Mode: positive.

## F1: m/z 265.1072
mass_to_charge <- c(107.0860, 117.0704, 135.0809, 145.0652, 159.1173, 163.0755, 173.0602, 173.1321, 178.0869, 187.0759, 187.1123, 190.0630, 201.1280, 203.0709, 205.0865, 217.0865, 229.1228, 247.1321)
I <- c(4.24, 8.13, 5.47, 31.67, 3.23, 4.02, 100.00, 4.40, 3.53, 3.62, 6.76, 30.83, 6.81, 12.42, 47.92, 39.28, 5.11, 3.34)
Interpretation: Ion formula C14H17O5+; adduct and structure open. Retention time: 729 s.
Annotated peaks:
  217.0865 C13H13O3+ (loss of CH4O2)
  205.0865 C12H13O3+ (loss of C2H4O2)
  203.0709 C12H11O3+ (loss of C2H6O2)
  190.0630 C11H10O3+•
  187.1123 C13H15O+ (loss of CH2O4)
  173.0602 C11H9O2+ (loss of C3H8O3)
  163.0755 C10H11O2+ (loss of C4H6O3)
  145.0652 C10H9O+ (loss of C4H8O4)
  135.0809 C9H11O+ (loss of C5H6O4)
  117.0704 C9H9+ (loss of C5H8O5)
  107.0860 C8H11+ (loss of C6H6O5)

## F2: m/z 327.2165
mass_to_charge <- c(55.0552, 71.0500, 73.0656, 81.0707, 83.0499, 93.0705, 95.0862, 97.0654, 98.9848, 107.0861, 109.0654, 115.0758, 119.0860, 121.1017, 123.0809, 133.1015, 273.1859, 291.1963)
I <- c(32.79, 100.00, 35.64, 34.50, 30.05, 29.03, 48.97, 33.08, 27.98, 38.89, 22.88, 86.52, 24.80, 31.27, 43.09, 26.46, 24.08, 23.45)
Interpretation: Ion formula probably C18H31O5+. Retention time: 728 s.
Annotated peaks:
  291.1963 C18H27O3+ (loss of 2 H2O)
  273.1859 C18H25O2+ (loss of 3 H2O)
  133.1015 C10H13+ (loss of C8H18O5)
  123.0809 C8H11O+
  121.1017 C9H13+
  119.0860 C9H11+
  115.0758 C6H11O2+
  109.0654 C7H9O+
  107.0861 C8H11+
  97.0654 C6H9O+
  95.0862 C7H11+
  93.0705 C7H9+
  83.0499 C5H7O+
  81.0707 C6H9+
  73.0656 C4H9O+
  71.0500 C4H7O+
  55.0552 C4H7+

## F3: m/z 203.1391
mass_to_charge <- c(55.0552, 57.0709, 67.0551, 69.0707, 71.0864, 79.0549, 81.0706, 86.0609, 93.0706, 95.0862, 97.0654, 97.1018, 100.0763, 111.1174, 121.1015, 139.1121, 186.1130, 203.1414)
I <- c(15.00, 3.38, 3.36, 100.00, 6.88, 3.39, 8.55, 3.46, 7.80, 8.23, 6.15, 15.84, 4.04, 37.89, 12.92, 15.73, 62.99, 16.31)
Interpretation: Ion formula C9H19N2O3+; adduct and structure open. Retention time: 729 s.
Annotated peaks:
  203.1414 C9H19N2O3+ precursor
  186.1130 C9H16NO3+ (loss of NH3)
  111.1174 C8H15+ (loss of CH4N2O3)
  100.0763 C5H10NO+ (loss of C4H9NO2)
  97.1018 C7H13+ (loss of C2H6N2O3)
  97.0654 C6H9O+ (loss of C3H10N2O2)
  95.0862 C7H11+ (loss of C2H8N2O3)
  93.0706 C7H9+ (loss of C2H10N2O3)
  81.0706 C6H9+ (loss of C3H10N2O3)
  71.0864 C5H11+ (loss of C4H8N2O3)
  69.0707 C5H9+ (loss of C4H10N2O3)
  55.0552 C4H7+ (loss of C5H12N2O3)

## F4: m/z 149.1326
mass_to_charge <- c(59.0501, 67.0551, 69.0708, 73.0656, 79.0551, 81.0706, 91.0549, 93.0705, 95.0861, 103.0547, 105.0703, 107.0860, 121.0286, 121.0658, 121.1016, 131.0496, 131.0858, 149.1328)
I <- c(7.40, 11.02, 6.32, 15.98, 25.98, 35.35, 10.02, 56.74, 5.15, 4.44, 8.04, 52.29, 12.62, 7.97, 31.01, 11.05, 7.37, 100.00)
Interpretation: Ion formula C11H17+; adduct and structure open. Retention time: 728 s.
Annotated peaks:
  149.1328 C11H17+ precursor
  121.1016 C9H13+ (loss of C2H4)
  107.0860 C8H11+ (loss of C3H6)
  105.0703 C8H9+ (loss of C3H8)
  95.0861 C7H11+ (loss of C4H6)
  93.0705 C7H9+ (loss of C4H8)
  91.0549 C7H7+ (loss of C4H10)
  81.0706 C6H9+ (loss of C5H8)
  79.0551 C6H7+ (loss of C5H10)
  69.0708 C5H9+ (loss of C6H8)
  67.0551 C5H7+ (loss of C6H10)

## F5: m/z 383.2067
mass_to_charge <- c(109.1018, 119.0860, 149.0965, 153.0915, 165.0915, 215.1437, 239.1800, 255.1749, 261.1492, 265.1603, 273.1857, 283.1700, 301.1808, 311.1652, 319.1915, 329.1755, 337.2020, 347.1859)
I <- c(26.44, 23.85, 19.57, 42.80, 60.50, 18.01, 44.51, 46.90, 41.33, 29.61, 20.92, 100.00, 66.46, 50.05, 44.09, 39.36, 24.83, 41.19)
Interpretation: Ion formula C20H31O7+; adduct and structure open. Retention time: 729 s.
Annotated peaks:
  347.1859 C20H27O5+ (loss of 2 H2O)
  337.2020 C19H29O5+ (loss of CH2O2)
  329.1755 C20H25O4+ (loss of 3 H2O)
  319.1915 C19H27O4+ (loss of CH2O2 + H2O)
  311.1652 C20H23O3+ (loss of H8O4)
  301.1808 C19H25O3+ (loss of CH6O4)
  283.1700 C19H23O2+ (loss of CH8O5)
  273.1857 C18H25O2+ (loss of C2H6O5)
  265.1603 C19H21O+ (loss of CH10O6)
  261.1492 C16H21O3+ (loss of C4H10O4)
  255.1749 C18H23O+ (loss of C2H8O6)
  239.1800 C18H23+ (loss of C2H8O7)
  215.1437 C15H19O+ (loss of C5H12O6)
  165.0915 C10H13O2+
  153.0915 C9H13O2+
  149.0965 C10H13O+
  119.0860 C9H11+
  109.1018 C8H13+

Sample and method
Sample origin: Mus musculus
Mass spectrometer: Q-Exactive
Study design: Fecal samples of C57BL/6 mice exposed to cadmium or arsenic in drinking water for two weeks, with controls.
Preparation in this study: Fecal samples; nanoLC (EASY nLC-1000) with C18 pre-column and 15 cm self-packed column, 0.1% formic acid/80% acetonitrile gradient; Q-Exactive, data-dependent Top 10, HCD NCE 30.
Sample metadata: strain: C57BL/6; material: feces; time: 2 weeks exposure; method: nanoLC Q-Exactive positive DDA; medium: drinking water
Study: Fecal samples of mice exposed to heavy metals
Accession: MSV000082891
